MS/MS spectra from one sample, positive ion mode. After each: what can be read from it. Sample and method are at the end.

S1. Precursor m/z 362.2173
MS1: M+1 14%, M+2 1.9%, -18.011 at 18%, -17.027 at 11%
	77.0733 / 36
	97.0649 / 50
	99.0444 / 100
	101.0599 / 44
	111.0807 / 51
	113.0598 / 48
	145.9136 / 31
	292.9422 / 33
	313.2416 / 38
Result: The ion is C17H32NO7+. Confidence 0.97. RT 1.6 min. CE 30.
Peak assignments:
  m/z 97.0649 C6H9O+
  m/z 99.0444 C5H7O2+
  m/z 101.0599 C5H9O2+
  m/z 111.0807 C7H11O+
  m/z 113.0598 C6H9O2+
Ranked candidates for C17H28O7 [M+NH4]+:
  [6-oxo-6-(2-prop-2-enoyloxyethoxy)hexyl] 6-hydroxyhexanoate, C=CC(=O)OCCOC(=O)CCCCCOC(=O)CCCCCO, p=0.11
  C=CC(=O)OCCCOC(C1COC(C)(C)O1)C1COC(C)(C)O1, p=0.04
  none of these, p=0.85

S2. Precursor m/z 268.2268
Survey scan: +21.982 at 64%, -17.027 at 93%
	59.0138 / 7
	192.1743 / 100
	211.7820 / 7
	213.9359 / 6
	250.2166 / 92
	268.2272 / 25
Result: The ion is C16H30NO2+. Confidence 0.91. RT 1.2 min. CE 30.
Peak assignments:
  m/z 192.1743 C13H22N+ (C3H8O2 lost)
  m/z 250.2166 C16H28NO+ (H2O lost)
  m/z 268.2272 C16H30NO2+ (precursor)

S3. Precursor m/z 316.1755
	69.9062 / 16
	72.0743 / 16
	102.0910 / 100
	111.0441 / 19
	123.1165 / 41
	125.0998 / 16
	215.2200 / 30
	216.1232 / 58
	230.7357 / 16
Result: The ion is C15H26NO6+. Confidence 0.94. RT 1.2 min. CE 30.
Peak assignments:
  m/z 102.0910 C5H12NO+
  m/z 111.0441 C6H7O2+
  m/z 123.1165 C9H15+
  m/z 216.1232 C10H18NO4+

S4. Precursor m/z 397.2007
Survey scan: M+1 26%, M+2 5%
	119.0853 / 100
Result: The ion is C24H29O5+. Confidence 0.96. RT 1.2 min. CE 30.
Peak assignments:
  m/z 119.0853 C9H11+
Ranked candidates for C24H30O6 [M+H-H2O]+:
  Dimethyldibenzylidene sorbitol, Cc1ccc(C2OC3COC(c4ccc(C)c(C)c4)OC3C(C(O)CO)O2)cc1C, p=0.21
  Cc1ccc(C)c(C2OC3COC(c4cc(C)ccc4C)OC3C(C(O)CO)O2)c1, p=0.07
  none of these, p=0.72

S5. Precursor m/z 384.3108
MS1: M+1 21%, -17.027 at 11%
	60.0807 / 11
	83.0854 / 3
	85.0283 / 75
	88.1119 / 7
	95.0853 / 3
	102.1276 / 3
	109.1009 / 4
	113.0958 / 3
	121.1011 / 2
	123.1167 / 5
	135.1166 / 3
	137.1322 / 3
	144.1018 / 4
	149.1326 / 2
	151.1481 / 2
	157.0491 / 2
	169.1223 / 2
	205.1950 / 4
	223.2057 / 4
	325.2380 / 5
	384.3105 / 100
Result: Fragments are those of a acylcarnitine. Mass fits CAR 15:1, C22H41NO4, as [M+H]+. RT 1.8 min. CE 30.
Peak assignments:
  m/z 60.0807 C3H10N+
  m/z 85.0283 C4H5O2+
  m/z 88.1119 C5H14N+
  m/z 95.0853 C7H11+
  m/z 109.1009 C8H13+
  m/z 113.0958 C7H13O+
  m/z 123.1167 C9H15+
  m/z 135.1166 C10H15+
  m/z 144.1018 C7H14NO2+
  m/z 205.1950 C15H25+
  m/z 223.2057 C15H27O+
  m/z 384.3105 C22H42NO4+ (precursor)

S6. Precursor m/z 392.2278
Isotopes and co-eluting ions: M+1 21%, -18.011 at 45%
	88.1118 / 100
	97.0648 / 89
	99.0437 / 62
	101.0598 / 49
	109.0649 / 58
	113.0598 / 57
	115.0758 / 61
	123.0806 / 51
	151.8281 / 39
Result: Ion formula probably C18H34NO8+. Confidence 0.78. RT 1.6 min. CE 30.
Peak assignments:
  m/z 88.1118 C5H14N+
  m/z 97.0648 C6H9O+
  m/z 99.0437 C5H7O2+
  m/z 101.0598 C5H9O2+
  m/z 109.0649 C7H9O+
  m/z 113.0598 C6H9O2+
  m/z 115.0758 C6H11O2+
  m/z 123.0806 C8H11O+

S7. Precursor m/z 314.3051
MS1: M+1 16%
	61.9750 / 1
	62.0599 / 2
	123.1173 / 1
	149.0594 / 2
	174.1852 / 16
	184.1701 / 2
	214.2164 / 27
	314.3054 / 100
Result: Ion C19H40NO2+, likely [M+H]+ of C19H39NO2; structure open. Confidence 0.97. RT 1.2 min. CE 30.
Peak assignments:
  m/z 62.0599 C2H8NO+
  m/z 123.1173 C9H15+
  m/z 174.1852 C10H24NO+
  m/z 184.1701 C11H22NO+
  m/z 214.2164 C13H28NO+
  m/z 314.3054 C19H40NO2+ (precursor)

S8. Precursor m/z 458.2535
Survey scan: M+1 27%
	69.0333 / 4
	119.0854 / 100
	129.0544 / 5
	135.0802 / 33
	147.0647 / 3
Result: Level 4: C26H36NO6+. RT 1.2 min. CE 30.
Peak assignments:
  m/z 119.0854 C9H11+
  m/z 129.0544 C6H9O3+
  m/z 135.0802 C9H11O+

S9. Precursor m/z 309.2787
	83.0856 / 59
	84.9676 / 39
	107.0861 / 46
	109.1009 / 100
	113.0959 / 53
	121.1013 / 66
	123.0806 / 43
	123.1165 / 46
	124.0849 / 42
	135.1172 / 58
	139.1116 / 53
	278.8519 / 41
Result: The ion is C20H37O2+. Confidence 0.99. RT 1.6 min. CE 30.
Peak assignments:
  m/z 83.0856 C6H11+
  m/z 107.0861 C8H11+
  m/z 109.1009 C8H13+
  m/z 113.0959 C7H13O+
  m/z 121.1013 C9H13+
  m/z 123.0806 C8H11O+
  m/z 123.1165 C9H15+
  m/z 135.1172 C10H15+
  m/z 139.1116 C9H15O+

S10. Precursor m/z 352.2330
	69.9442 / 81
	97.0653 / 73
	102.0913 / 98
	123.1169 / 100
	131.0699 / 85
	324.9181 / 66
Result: The ion is C16H34NO7+. This ion alone may not settle the call. Confidence 0.93. RT 1.4 min. CE 30.
Peak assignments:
  m/z 97.0653 C6H9O+
  m/z 102.0913 C5H12NO+
  m/z 123.1169 C9H15+
  m/z 131.0699 C6H11O3+

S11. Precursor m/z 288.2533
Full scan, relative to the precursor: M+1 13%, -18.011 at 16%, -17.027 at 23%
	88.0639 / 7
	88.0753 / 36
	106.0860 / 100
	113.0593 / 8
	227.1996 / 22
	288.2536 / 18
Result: [M+H]+ of C16H33NO3: Lauryl diethanolamide, CCCCCCCCCCCC(=O)N(CCO)CCO, or an isomer much like it. Class: Fatty Acyls. Confidence 0.99. RT 1.8 min. CE 30.
Peak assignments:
  m/z 88.0753 C4H10NO+
  m/z 106.0860 C4H12NO2+
  m/z 113.0593 C6H9O2+
  m/z 227.1996 C14H27O2+ (C2H7NO lost)
  m/z 288.2536 C16H34NO3+ (precursor)
Ranked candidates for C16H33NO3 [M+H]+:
  Lauryl diethanolamide, CCCCCCCCCCCC(=O)N(CCO)CCO, p=0.16
  none of these, p=0.84

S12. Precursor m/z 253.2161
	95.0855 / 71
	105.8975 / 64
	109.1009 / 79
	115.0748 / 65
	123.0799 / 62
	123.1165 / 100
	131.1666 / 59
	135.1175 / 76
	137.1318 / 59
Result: The ion is C16H29O2+. Confidence 0.98. RT 1.5 min. CE 30.
Peak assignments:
  m/z 95.0855 C7H11+
  m/z 109.1009 C8H13+
  m/z 115.0748 C6H11O2+
  m/z 123.0799 C8H11O+
  m/z 123.1165 C9H15+
  m/z 135.1175 C10H15+
  m/z 137.1318 C10H17+

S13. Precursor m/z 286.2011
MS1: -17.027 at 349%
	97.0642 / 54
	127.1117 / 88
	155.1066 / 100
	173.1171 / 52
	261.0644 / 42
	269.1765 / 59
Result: Ion C15H28NO4+, likely [M+NH4]+ of C15H24O4; structure open. Confidence 0.94. RT 1.2 min. CE 30.
Peak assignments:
  m/z 97.0642 C6H9O+
  m/z 127.1117 C8H15O+
  m/z 155.1066 C9H15O2+
  m/z 173.1171 C9H17O3+

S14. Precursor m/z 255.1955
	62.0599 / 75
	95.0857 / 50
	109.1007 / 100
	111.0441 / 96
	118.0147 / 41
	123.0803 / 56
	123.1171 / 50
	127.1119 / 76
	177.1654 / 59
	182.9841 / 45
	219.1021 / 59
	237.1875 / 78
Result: The ion is C15H27O3+. Confidence 0.96. RT 1.8 min. CE 30.
Peak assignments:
  m/z 95.0857 C7H11+
  m/z 109.1007 C8H13+
  m/z 111.0441 C6H7O2+
  m/z 123.0803 C8H11O+
  m/z 123.1171 C9H15+
  m/z 127.1119 C8H15O+

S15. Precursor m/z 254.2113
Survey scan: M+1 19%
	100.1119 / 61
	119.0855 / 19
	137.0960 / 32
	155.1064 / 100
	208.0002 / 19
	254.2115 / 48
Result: The ion is C15H28NO2+. Confidence 0.98. RT 1.3 min. CE 30.
Peak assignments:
  m/z 100.1119 C6H14N+
  m/z 119.0855 C9H11+
  m/z 137.0960 C9H13O+
  m/z 155.1064 C9H15O2+ (C6H13N lost)
  m/z 254.2115 C15H28NO2+ (precursor)

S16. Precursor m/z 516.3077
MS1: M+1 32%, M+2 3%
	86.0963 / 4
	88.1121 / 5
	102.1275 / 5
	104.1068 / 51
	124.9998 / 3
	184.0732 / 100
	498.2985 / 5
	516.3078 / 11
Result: [M+H]+ of LPC 18:4, C26H46NO7P (rule-based lipid annotation). RT 1.5 min. CE 30.
Peak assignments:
  m/z 86.0963 C5H12N+
  m/z 88.1121 C5H14N+
  m/z 102.1275 C6H16N+
  m/z 104.1068 C5H14NO+
  m/z 184.0732 C5H15NO4P+
  m/z 498.2985 C26H45NO6P+ (H2O lost)
  m/z 516.3078 C26H47NO7P+ (precursor)

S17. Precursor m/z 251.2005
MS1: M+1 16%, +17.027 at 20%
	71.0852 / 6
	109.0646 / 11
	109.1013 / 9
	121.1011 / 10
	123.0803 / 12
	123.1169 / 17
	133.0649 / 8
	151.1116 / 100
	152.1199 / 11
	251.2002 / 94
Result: The ion is C16H27O2+. Confidence 0.99. RT 1.6 min. CE 30.
Peak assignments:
  m/z 71.0852 C5H11+
  m/z 109.0646 C7H9O+
  m/z 109.1013 C8H13+
  m/z 121.1011 C9H13+
  m/z 123.0803 C8H11O+
  m/z 123.1169 C9H15+
  m/z 133.0649 C9H9O+
  m/z 151.1116 C10H15O+
  m/z 251.2002 C16H27O2+ (precursor)

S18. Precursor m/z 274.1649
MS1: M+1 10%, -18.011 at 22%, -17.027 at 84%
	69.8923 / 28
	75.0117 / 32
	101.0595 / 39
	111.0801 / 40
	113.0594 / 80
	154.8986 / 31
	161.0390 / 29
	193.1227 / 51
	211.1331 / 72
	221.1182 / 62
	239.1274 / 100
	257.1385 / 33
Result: Ion C13H24NO5+, likely [M+NH4]+ of C13H20O5; structure open. Confidence 0.94. RT 1.6 min. CE 30.
Peak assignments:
  m/z 101.0595 C5H9O2+
  m/z 111.0801 C7H11O+
  m/z 113.0594 C6H9O2+
  m/z 193.1227 C12H17O2+ (CH7NO3 lost)
  m/z 211.1331 C12H19O3+ (CH5NO2 lost)
  m/z 239.1274 C13H19O4+ (H2O + NH3 lost)
  m/z 257.1385 C13H21O5+ (NH3 lost)

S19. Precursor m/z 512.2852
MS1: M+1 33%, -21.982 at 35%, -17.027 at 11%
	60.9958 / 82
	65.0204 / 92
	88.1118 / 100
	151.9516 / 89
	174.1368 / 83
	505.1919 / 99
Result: No annotation. RT 1.4 min. CE 30.

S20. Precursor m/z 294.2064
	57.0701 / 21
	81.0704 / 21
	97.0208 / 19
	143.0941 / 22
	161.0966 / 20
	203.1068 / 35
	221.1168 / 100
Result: The ion is C17H28NO3+. Confidence 1.00. RT 1.8 min. CE 30.
Peak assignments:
  m/z 57.0701 C4H9+
  m/z 81.0704 C6H9+
  m/z 161.0966 C11H13O+
  m/z 221.1168 C13H17O3+ (C4H11N lost)

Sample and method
Instrument: Thermo Orbitrap ID-X Tribrid
Study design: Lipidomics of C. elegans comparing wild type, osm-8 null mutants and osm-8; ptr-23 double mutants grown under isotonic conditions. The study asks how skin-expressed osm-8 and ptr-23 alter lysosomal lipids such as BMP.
Run type: pooled QC
Method: positive mode lipidomics, C18
This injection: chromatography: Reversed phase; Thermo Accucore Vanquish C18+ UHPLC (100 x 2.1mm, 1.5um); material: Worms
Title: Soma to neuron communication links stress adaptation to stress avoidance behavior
